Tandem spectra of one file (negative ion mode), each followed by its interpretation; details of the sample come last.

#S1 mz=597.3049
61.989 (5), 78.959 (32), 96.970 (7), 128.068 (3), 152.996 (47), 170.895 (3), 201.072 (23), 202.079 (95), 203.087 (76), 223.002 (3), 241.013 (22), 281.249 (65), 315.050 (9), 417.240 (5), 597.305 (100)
lysophosphatidylinositol; LPI 18:1; C27H51O12P; [M-H]-. The chain is known only by its carbons and double bonds. RT 1.4 min. Energy setting: 40.
Assigned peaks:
78.959 O3P-
96.970 H2O4P-
152.996 C3H6O5P-
241.013 C6H10O8P-
281.249 C18H33O2-
417.240 C21H38O6P-
597.305 C27H50O12P- precursor

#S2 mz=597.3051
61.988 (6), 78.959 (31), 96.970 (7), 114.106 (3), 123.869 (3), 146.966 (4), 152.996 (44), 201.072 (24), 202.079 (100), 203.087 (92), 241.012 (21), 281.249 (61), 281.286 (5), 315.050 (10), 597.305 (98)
Lipid: LPI 18:1 (C27H51O12P, [M-H]-). Double-bond position and branching are not determined. RT 1.5 min. Energy setting: 40.
Assigned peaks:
78.959 O3P-
96.970 H2O4P-
152.996 C3H6O5P-
241.012 C6H10O8P-
281.249 C18H33O2-
281.286 C19H37O-
315.050 C9H16O10P-
597.305 C27H50O12P- precursor

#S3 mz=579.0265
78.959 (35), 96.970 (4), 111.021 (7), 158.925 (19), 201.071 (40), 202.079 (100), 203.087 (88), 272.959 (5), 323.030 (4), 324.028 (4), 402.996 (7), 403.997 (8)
Ion C15H21N2O18P2-, likely [M-H]- of C15H22N2O18P2; structure open. Class: Pyrimidine nucleotides. Confidence 1.00. RT 6.7 min. Energy setting: 40.
Ranked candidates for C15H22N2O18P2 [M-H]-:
Uridine 5'-diphosphoglucuronic acid, O=C(O)C1OC(OP(=O)(O)OP(=O)(O)OCC2OC(n3ccc(=O)[nH]c3=O)C(O)C2O)C(O)C(O)C1O 0.30
O=CC(O)C(O)C(O)C(OP(=O)(OCC1OC(n2ccc(=O)[nH]c2=O)C(O)C1O)OP(=O)(O)O)C(=O)O 0.07
O=CC(O)C(O)C(O)C(O)C(=O)OP(=O)(OCC1OC(n2ccc(=O)[nH]c2=O)C(O)C1O)OP(=O)(O)O 0.07
O=CC(OP(=O)(OCC1OC(n2ccc(=O)[nH]c2=O)C(O)C1O)OP(=O)(O)O)C(O)C(O)C(O)C(=O)O 0.06
O=C(OP(=O)(OCC1OC(n2ccc(=O)[nH]c2=O)C(O)C1O)OP(=O)(O)O)C1OC(O)C(O)C(O)C1O 0.05
not listed 0.45
Assigned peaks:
78.959 O3P-
96.970 H2O4P-
111.021 C4H3N2O2-
323.030 C7H17O10P2-
402.996 C9H13N2O12P2-

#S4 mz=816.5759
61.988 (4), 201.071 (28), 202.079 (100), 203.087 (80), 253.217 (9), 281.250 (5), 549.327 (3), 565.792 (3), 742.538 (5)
[M+CH3COO]- of PC 34:2, C42H80NO8P. Confidence 0.95. RT 1.4 min. Energy setting: 40.
Assigned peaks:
253.217 C16H29O2-
742.538 C41H77NO8P- (C3H6O2 lost)

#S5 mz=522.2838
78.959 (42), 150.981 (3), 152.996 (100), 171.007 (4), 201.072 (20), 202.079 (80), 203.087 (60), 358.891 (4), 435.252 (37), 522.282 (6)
[M-H]- of LPS 18:1, C24H46NO9P. Confidence 0.93. RT 1.5 min. Energy setting: 40.
Assigned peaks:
78.959 O3P-
152.996 C3H6O5P-
435.252 C21H40O7P- (C3H5NO2 lost)
522.282 C24H45NO9P- precursor

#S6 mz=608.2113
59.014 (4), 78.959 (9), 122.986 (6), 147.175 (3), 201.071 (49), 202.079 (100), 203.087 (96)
The ion is best explained as C25H39NO14P-. RT 6.1 min. Energy setting: 40.
Assigned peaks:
59.014 C2H3O2-
78.959 O3P-
122.986 C2H4O4P-

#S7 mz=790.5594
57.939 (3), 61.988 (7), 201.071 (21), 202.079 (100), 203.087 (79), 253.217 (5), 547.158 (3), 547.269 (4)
[M+CH3COO]- of PC 32:1, C40H78NO8P. Confidence 0.94. RT 1.5 min. Energy setting: 40.
Assigned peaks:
253.217 C16H29O2-

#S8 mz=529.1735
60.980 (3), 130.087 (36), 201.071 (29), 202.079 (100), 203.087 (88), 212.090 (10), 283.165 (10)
Ion C23H28F3N4O5S-; neutral C23H29F3N4O5S, RDBE 10; structure open. RT 2.5 min. Energy setting: 40.
Assigned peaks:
130.087 C6H12NO2-
212.090 C8H13F3NO2-

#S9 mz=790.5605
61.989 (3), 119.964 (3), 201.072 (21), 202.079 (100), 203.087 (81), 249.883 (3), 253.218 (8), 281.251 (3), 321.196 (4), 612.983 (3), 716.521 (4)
[M+CH3COO]- of PC 32:1, C40H78NO8P. Confidence 0.94. RT 1.4 min. Energy setting: 40.
Assigned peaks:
253.218 C16H29O2-

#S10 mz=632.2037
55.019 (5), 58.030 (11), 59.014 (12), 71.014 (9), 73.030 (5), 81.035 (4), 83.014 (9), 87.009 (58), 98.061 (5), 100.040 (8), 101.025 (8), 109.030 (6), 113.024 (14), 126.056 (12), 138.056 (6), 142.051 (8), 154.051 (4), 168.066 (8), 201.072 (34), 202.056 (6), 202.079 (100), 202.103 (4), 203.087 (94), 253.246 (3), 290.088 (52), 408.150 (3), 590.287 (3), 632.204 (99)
Composition C23H38NO19-; not identified further. Confidence 1.00. RT 5.3 min. Energy setting: 40.
Assigned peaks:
55.019 C3H3O-
58.030 C2H4NO-
59.014 C2H3O2-
71.014 C3H3O2-
73.030 C3H5O2-
81.035 C5H5O-
83.014 C4H3O2-
87.009 C3H3O3-
98.061 C5H8NO-
100.040 C4H6NO2-
101.025 C4H5O3-
109.030 C6H5O2-
113.024 C5H5O3-
126.056 C6H8NO2-
138.056 C7H8NO2-
142.051 C6H8NO3-
154.051 C7H8NO3-
168.066 C8H10NO3-
202.056 C4H12NO8-
290.088 C11H16NO8-
632.204 C23H38NO19- precursor

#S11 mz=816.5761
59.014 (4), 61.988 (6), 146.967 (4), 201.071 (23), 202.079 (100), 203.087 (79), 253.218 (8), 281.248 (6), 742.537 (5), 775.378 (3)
[M+CH3COO]- of PC 34:2, C42H80NO8P. Confidence 0.95. RT 1.3 min. Energy setting: 40.
Assigned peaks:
253.218 C16H29O2-
281.248 C18H33O2-

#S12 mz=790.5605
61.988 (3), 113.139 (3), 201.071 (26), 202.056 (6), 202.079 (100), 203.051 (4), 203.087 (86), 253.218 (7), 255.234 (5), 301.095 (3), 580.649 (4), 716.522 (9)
[M+CH3COO]- of PC 32:1, C40H78NO8P. Confidence 0.94. RT 1.3 min. Energy setting: 40.
Assigned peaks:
253.218 C16H29O2-
255.234 C16H31O2-
716.522 C39H75NO8P- (C3H6O2 lost)

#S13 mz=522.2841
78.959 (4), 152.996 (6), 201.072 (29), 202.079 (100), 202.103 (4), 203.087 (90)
[M-H]- of LPS 18:1, C24H46NO9P. Confidence 0.91. RT 1.8 min. Energy setting: 40.
Assigned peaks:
152.996 C3H6O5P-

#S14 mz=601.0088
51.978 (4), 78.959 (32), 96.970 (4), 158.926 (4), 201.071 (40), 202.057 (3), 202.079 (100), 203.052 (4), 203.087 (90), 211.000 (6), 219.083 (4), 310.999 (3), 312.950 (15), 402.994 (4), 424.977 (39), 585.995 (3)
Ion C15H20N2NaO18P2-, likely [M+Na-2H]- of C15H22N2O18P2; structure open. This ion alone may not settle the call. Confidence 0.93. RT 6.7 min. Energy setting: 40.
Assigned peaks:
78.959 O3P-
96.970 H2O4P-
424.977 C9H12N2NaO12P2-

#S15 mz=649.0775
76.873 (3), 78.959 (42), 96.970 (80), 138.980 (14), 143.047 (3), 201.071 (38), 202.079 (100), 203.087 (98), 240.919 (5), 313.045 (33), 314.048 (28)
Composition C16H28N4NaO18P2-; not identified further. This ion alone may not settle the call. Confidence 0.95. RT 5.6 min. Energy setting: 40.
Assigned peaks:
78.959 O3P-
96.970 H2O4P-
240.919 C4N2NaO5P2-

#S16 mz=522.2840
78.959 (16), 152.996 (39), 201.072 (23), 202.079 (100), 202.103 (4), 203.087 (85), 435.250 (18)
[M-H]- of LPS 18:1, C24H46NO9P. Confidence 0.93. RT 1.6 min. Energy setting: 40.
Assigned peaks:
78.959 O3P-
152.996 C3H6O5P-

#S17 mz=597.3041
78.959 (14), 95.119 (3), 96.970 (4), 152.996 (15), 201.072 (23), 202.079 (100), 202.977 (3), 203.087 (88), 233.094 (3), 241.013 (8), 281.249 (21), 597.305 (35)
LPI 18:1, C27H51O12P, [M-H]-; lysophosphatidylinositol by its class-specific fragments. Double-bond position and branching are not determined. RT 1.6 min. Energy setting: 40.
Assigned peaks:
78.959 O3P-
152.996 C3H6O5P-
241.013 C6H10O8P-
281.249 C18H33O2-
597.305 C27H50O12P- precursor

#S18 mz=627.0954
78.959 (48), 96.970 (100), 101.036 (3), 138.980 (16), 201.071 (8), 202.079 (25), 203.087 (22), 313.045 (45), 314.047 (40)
Composition C16H29N4O18P2-; not identified further. Confidence 0.96. RT 5.6 min. Energy setting: 40.
Assigned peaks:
78.959 O3P-
96.970 H2O4P-
138.980 C2H4O5P-
313.045 C8H14N2O9P-

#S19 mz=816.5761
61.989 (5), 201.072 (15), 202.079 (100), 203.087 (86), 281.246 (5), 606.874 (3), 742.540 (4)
[M+CH3COO]- of PC 34:2, C42H80NO8P. Confidence 0.96. RT 1.5 min. Energy setting: 40.
Assigned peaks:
742.540 C41H77NO8P- (C3H6O2 lost)

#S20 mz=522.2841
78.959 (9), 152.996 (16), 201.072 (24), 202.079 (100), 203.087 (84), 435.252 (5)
[M-H]- of LPS 18:1, C24H46NO9P. Confidence 0.93. RT 1.7 min. Energy setting: 40.
Assigned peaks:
78.959 O3P-
152.996 C3H6O5P-
435.252 C21H40O7P- (C3H5NO2 lost)

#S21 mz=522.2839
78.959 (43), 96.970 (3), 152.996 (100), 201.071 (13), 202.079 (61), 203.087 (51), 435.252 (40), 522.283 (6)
[M-H]- of LPS 18:1, C24H46NO9P. Confidence 0.93. RT 1.4 min. Energy setting: 40.
Assigned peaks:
78.959 O3P-
152.996 C3H6O5P-
435.252 C21H40O7P- (C3H5NO2 lost)
522.283 C24H45NO9P- precursor

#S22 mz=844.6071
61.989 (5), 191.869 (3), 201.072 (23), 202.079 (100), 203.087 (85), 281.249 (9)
[M+CH3COO]- of PC 36:2, C44H84NO8P. Confidence 0.94. RT 1.2 min. Energy setting: 40.
Assigned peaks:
281.249 C18H33O2-

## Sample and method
Instrument: Thermo Orbitrap Exploris 120
Sample: run type: pooled QC; chromatography: HILIC; Atlantis Premier BEH Z-HILIC Column (2.1 × 100 mm, 1.7 μm); material: Tumor cells
Data set: Metabolic Flux Analysis of Glycolysis and the Pentose Phosphate Pathway Using U-¹³C-Glucose Stable Isotope Tracing in Wild-type and sgTIGAR HT-29 Cl.16E Cells
Accession: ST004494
